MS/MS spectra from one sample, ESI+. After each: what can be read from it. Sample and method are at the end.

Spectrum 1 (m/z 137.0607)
m/z 40.029=51.9 / 50.014=7.6 / 51.022=53.8 C4H3+ (C4H6O2 lost) / 55.017=16.1 C3H3O+ (C5H6O lost) / 65.038=100.0 C5H5+ (C3H4O2 lost) / 66.046=82.8 / 68.025=5.4 / 75.022=7.8 / 93.032=4.9 C6H5O+ (C2H4O lost) / 94.041=42.5 C6H6O+•
Annotation: Ion formula C8H9O2+; adduct and structure open. Estimated probability 1.00. RT 6.6 min.

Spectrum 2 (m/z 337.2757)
m/z 41.037=18.3 C3H5+ / 55.053=50.2 / 57.033=97.9 C3H5O+ / 67.053=50.7 C5H7+ / 69.069=100.0 C5H9+ / 71.085=13.7 C5H11+ / 77.038=7.7 C6H5+ / 81.069=68.0 C6H9+ / 95.085=88.2 C7H11+ / 107.947=6.2
Annotation: Ion formula C21H37O3+; adduct and structure open. Estimated probability 1.00. RT 6.5 min.

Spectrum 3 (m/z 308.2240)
m/z 43.053=3.3 C3H7+ / 57.068=3.2 / 66.046=3.2 / 79.053=3.4 C6H7+ / 94.040=20.1 C6H6O+• / 122.035=36.7 C7H6O2+• / 137.059=100.0 C8H9O2+
Annotation: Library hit: Dihydrocapsaicin; C18H29NO3; [M+H]+; COc1cc(CNC(=O)CCCCCCC(C)C)ccc1O. The isomer n-vanillyldecanamide (CCCCCCCCCC(=O)NCc1ccc(O)c(OC)c1) fits about as well. RT 6.7 min.

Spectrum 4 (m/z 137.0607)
m/z 40.030=23.9 / 51.023=13.1 C4H3+ (C4H6O2 lost) / 55.017=6.9 C3H3O+ (C5H6O lost) / 65.038=43.2 C5H5+ (C3H4O2 lost) / 66.046=100.0 / 79.019=5.3 / 94.041=23.2 C6H6O+•
Annotation: Ion formula C8H9O2+; adduct and structure open. Estimated probability 1.00. RT 6.7 min.

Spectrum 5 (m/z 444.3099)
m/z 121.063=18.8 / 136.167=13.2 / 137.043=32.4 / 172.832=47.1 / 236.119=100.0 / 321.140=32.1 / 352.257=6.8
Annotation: No confident match or formula. RT 6.6 min.

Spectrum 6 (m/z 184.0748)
m/z 60.080=3.1 C3H10N+ / 86.095=16.0 C5H12N+ (H3PO4 lost) / 124.998=20.9 C2H6O4P+ (C3H9N lost) / 184.073=100.0 C5H15NO4P+ precursor
Annotation: Ion formula C5H15NO4P+; adduct and structure open. Possibly formed in the source. Estimated probability 1.00. RT 6.8 min.

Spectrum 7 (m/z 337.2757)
m/z 55.053=100.0 C4H7+ / 57.033=66.9 C3H5O+ / 67.053=39.3 C5H7+ / 69.068=28.5 / 77.038=10.3 C6H5+ / 79.053=14.5 C6H7+ / 81.069=49.0 C6H9+ / 83.085=8.7 C6H11+ / 95.085=44.6 C7H11+ / 105.069=14.8 C8H9+
Annotation: Ion formula C21H37O3+; adduct and structure open. Possibly formed in the source. Estimated probability 1.00. RT 6.8 min.

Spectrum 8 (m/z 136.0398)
m/z 53.038=100.0 C4H5+ (C3HNO2 lost) / 65.037=41.4 C5H5+ (C2HNO2 lost) / 68.012=23.8 C3H2NO+ (C4H4O lost) / 79.943=4.4 / 80.049=47.6 C5H6N+ (C2O2 lost) / 108.044=16.5 C6H6NO+ (CO lost)
Annotation: Ion formula C7H6NO2+; adduct and structure open. Estimated probability 1.00. RT 6.5 min.

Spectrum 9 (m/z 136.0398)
m/z 40.016=12.8 / 43.018=5.1 C2H3O+ (C5H3NO lost) / 53.038=100.0 C4H5+ (C3HNO2 lost) / 63.022=4.6 C5H3+ (C2H3NO2 lost) / 68.012=58.9 C3H2NO+ (C4H4O lost)
Annotation: Ion formula C7H6NO2+; adduct and structure open. Estimated probability 0.98. RT 6.5 min.

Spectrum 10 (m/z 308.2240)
m/z 43.053=4.2 C3H7+ / 79.053=4.0 C6H7+ / 94.041=17.8 C6H6O+• / 122.035=33.9 C7H6O2+• / 137.059=100.0 C8H9O2+
Annotation: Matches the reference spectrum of Dihydrocapsaicin. Formula C18H29NO3, ion [M+H]+, structure COc1cc(CNC(=O)CCCCCCC(C)C)ccc1O. The spectrum does not separate it from n-vanillyldecanamide (CCCCCCCCCC(=O)NCc1ccc(O)c(OC)c1). RT 6.7 min.

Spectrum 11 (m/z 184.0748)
m/z 58.065=100.0 C3H8N+ / 59.072=71.8 / 60.080=51.6 C3H10N+ / 62.962=16.2 / 70.064=23.6 / 71.072=48.0 / 80.973=92.1 H2O3P+ / 86.096=35.5 C5H12N+ (H3PO4 lost) / 96.937=24.8 / 98.984=97.5 H4O4P+ (C5H11N lost)
Annotation: Ion formula C5H15NO4P+; adduct and structure open. Class: Organonitrogen compounds. Possibly formed in the source. Estimated probability 1.00. RT 6.8 min.

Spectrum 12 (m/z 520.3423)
m/z 60.080=7.6 C3H10N+ / 86.096=34.3 C5H12N+ / 124.999=16.3 C2H6O4P+ / 184.073=100.0
Annotation: lysophosphatidylcholine; LPC 18:2; C26H50NO7P; [M+H]+. The chain is known only by its carbons and double bonds. RT 6.8 min.

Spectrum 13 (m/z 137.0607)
m/z 40.029=18.6 / 51.022=49.0 C4H3+ (C4H6O2 lost) / 55.017=12.0 C3H3O+ (C5H6O lost) / 65.038=72.8 C5H5+ (C3H4O2 lost) / 66.046=100.0 / 82.036=16.1 / 94.041=30.8 C6H6O+• / 107.048=4.4 C7H7O+ (CH2O lost)
Annotation: Ion formula C8H9O2+; adduct and structure open. Estimated probability 1.00. RT 6.7 min.

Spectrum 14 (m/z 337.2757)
m/z 55.054=62.9 C4H7+ / 57.033=75.2 C3H5O+ / 67.054=48.7 C5H7+ / 69.069=74.4 C5H9+ / 79.053=32.9 C6H7+ / 81.069=77.3 C6H9+ / 83.085=38.9 C6H11+ / 95.084=100.0 C7H11+ / 109.099=35.4 C8H13+ / 337.274=58.7 C21H37O3+ precursor
Annotation: Ion formula C21H37O3+; adduct and structure open. Possibly formed in the source. Estimated probability 1.00. RT 6.7 min.

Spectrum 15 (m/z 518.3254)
m/z 104.106=11.8 C5H14NO+ / 184.073=100.0 C12H10NO+ / 185.078=4.4 / 275.180=5.1 / 352.984=4.2 / 500.312=12.3 C26H47NO6P+ (H2O lost) / 518.325=87.2 C26H49NO7P+ precursor
Annotation: lysophosphatidylcholine; LPC 18:3; C26H48NO7P; [M+H]+. RT 6.5 min.

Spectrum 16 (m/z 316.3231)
m/z 41.037=12.4 / 43.054=65.0 C3H7+ / 44.048=9.8 C2H6N+ / 55.053=10.4 C4H7+ / 57.069=100.0 C4H9+ / 70.064=42.7 C4H8N+ / 88.076=20.0 C4H10NO+ / 91.053=4.9 / 106.085=11.1 C4H12NO2+ / 213.060=4.9
Annotation: C19H42NO2+; most likely C19H41NO2 as [M+H]+. No structure assigned. Estimated probability 0.94. RT 6.7 min.
Structure candidates for C19H41NO2 [M+H]+, most likely first: 2-[2-hydroxyethyl(pentadecyl)amino]ethanol, CCCCCCCCCCCCCCCN(CCO)CCO 44%; 2-[2-hydroxyethyl(13-methyltetradecyl)amino]ethanol, CC(C)CCCCCCCCCCCCN(CCO)CCO 4%; other 52%

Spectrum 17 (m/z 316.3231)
m/z 44.048=6.2 / 57.069=24.8 C4H9+ / 70.064=7.1 / 71.085=10.3 C5H11+ / 85.101=8.4 C6H13+ / 88.075=11.7 / 106.086=22.6 / 212.236=5.2 C14H30N+ / 224.102=3.5 / 316.321=100.0 C19H42NO2+ precursor
Annotation: Ion formula C19H42NO2+; adduct and structure open. Estimated probability 1.00. RT 6.7 min.

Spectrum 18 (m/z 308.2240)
m/z 66.046=4.6 / 94.040=16.7 C6H6O+• / 122.035=36.3 C7H6O2+• / 137.059=100.0 C8H9O2+
Annotation: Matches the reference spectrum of Dihydrocapsaicin. Formula C18H29NO3, ion [M+H]+, structure COc1cc(CNC(=O)CCCCCCC(C)C)ccc1O. The isomer n-vanillyldecanamide (CCCCCCCCCC(=O)NCc1ccc(O)c(OC)c1) fits about as well. RT 6.6 min.

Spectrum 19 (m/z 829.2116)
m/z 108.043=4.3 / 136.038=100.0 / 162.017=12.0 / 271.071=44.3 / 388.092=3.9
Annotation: No annotation. RT 6.4 min.

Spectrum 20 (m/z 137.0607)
m/z 40.029=17.4 / 43.017=8.6 C2H3O+ (C6H6O lost) / 50.014=12.4 / 51.022=52.1 C4H3+ (C4H6O2 lost) / 55.016=30.2 C3H3O+ (C5H6O lost) / 55.933=13.5 / 65.038=93.5 C5H5+ (C3H4O2 lost) / 66.046=100.0 / 77.038=21.2 C6H5+ (C2H4O2 lost) / 94.041=63.3 C6H6O+•
Annotation: Ion formula C8H9O2+; adduct and structure open. Estimated probability 1.00. RT 6.6 min.

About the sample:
Organism: Aspergillus parvulus
MS platform: 6545 Q-TOF LC/MS
Study design: Screening of filamentous fungi for production of quinones (toluquinone, terreic acid, anthraquinones) on several agar and liquid media. Extracts of colonies, agar or supernatant were analysed by UHPLC-DAD-QTOF MS to see which strains and media yield the quinones.
Setting: agar plate screening
Medium: malt extract autolysate agar (Oxoid)
Strain: IBT 22039
Data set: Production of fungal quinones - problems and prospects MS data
